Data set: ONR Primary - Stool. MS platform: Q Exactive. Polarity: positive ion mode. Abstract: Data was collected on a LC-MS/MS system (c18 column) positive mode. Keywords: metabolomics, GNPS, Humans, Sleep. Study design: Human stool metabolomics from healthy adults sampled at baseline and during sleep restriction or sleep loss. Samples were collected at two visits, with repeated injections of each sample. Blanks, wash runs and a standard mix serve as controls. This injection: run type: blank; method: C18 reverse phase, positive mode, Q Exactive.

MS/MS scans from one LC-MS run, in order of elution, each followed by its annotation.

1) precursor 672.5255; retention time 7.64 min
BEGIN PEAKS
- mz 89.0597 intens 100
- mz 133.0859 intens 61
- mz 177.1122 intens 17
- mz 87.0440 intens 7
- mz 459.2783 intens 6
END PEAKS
C34H74NO11+; most likely C34H70O11 as [M+NH4]+. No structure assigned. Confidence 0.92.
Structure candidates for C34H70O11 [M+NH4]+, most likely first: CCCCCCCCCCCCCCOCCOCCOCCOCCOCCOCCOCCOCCOCCOCCO (0.28); CCCCCCCCCCCCC(C)OCCOCCOCCOCCOCCOCCOCCOCCOCCOCCO (in silico) (0.05); none of these (0.67)

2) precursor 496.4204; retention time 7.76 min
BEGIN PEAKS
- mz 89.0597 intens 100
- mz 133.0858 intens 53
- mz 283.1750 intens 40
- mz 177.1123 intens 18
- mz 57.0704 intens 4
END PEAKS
C26H58NO7+; most likely C26H54O7 as [M+NH4]+. No structure assigned. Likely class: Organooxygen compounds. Confidence 0.91.
Structure candidates for C26H54O7 [M+NH4]+, most likely first: 3,6,9,12,15,18-Hexaoxadotriacontan-1-ol, CCCCCCCCCCCCCCOCCOCCOCCOCCOCCOCCO (0.30); CCCCCCCCCCCCC(C)OCCOCCOCCOCCOCCOCCO (in silico) (0.07); none of these (0.63)

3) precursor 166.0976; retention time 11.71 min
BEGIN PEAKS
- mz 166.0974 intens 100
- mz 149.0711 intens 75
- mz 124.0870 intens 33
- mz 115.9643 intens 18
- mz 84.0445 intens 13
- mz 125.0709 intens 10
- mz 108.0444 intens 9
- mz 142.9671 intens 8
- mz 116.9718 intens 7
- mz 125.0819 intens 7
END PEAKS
Ion formula C8H12N3O+; adduct and structure open. Confidence 0.93.

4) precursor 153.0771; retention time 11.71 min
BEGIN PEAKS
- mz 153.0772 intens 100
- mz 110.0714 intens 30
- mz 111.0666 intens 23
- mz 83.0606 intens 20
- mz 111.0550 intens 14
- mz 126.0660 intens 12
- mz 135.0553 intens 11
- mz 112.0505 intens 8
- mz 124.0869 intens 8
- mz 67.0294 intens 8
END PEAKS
Peaks explained: 111.0666 C4H7N4+, 110.0714 C5H8N3+, 83.0606 C4H7N2+. Ion formula C6H9N4O+; adduct and structure open. Confidence 0.99.

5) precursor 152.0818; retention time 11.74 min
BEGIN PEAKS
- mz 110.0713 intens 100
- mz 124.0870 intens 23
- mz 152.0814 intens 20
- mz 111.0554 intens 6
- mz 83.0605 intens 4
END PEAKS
Fragment formulas: 124.0870 C6H10N3+, 111.0554 C5H7N2O+, 110.0713 C5H8N3+, 83.0605 C4H7N2+. Ion formula C7H10N3O+; adduct and structure open. Confidence 1.00.

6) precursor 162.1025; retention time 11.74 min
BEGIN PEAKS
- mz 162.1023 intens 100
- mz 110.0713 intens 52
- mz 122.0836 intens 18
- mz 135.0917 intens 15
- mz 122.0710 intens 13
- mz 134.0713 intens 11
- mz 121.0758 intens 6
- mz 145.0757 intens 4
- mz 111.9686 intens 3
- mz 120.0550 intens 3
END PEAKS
C9H12N3+; most likely C9H11N3 as [M+H]+. No structure assigned. Confidence 0.76.

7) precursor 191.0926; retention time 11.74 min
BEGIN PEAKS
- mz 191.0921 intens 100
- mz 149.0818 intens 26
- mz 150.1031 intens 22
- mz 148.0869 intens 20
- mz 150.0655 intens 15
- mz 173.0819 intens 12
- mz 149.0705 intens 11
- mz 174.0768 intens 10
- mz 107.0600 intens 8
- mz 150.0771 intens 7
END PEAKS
Ion formula C9H11N4O+; adduct and structure open. Confidence 0.99.

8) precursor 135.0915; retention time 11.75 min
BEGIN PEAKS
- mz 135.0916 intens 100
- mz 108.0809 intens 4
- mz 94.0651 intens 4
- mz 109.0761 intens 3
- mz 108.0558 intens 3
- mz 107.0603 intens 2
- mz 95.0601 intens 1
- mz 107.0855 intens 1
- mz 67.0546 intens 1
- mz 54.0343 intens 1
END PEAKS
Ion formula C8H11N2+; adduct and structure open. Confidence 1.00.

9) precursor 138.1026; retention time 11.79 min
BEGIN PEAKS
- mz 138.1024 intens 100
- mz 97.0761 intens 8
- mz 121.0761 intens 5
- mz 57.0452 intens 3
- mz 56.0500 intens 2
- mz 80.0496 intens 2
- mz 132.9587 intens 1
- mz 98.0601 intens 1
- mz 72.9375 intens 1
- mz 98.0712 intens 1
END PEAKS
Fragments: 121.0761 C7H9N2+, 97.0761 C5H9N2+. Ion formula C7H12N3+; adduct and structure open. Confidence 1.00.

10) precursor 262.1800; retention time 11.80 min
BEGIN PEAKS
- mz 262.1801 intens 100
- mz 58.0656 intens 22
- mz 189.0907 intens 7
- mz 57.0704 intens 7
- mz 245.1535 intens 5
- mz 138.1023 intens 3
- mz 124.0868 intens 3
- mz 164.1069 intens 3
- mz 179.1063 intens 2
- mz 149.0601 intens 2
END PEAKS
Fragments: 245.1535 C16H21O2+, 189.0907 C12H13O2+, 58.0656 C3H8N+, 57.0704 C4H9+. Ion formula C16H24NO2+; adduct and structure open. Confidence 1.00.

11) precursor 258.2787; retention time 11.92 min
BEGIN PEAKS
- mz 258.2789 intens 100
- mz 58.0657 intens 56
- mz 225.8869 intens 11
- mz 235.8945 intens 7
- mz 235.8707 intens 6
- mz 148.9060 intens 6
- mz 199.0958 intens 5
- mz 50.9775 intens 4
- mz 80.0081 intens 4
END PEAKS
Ion formula C16H36NO+; adduct and structure open. Confidence 0.92.
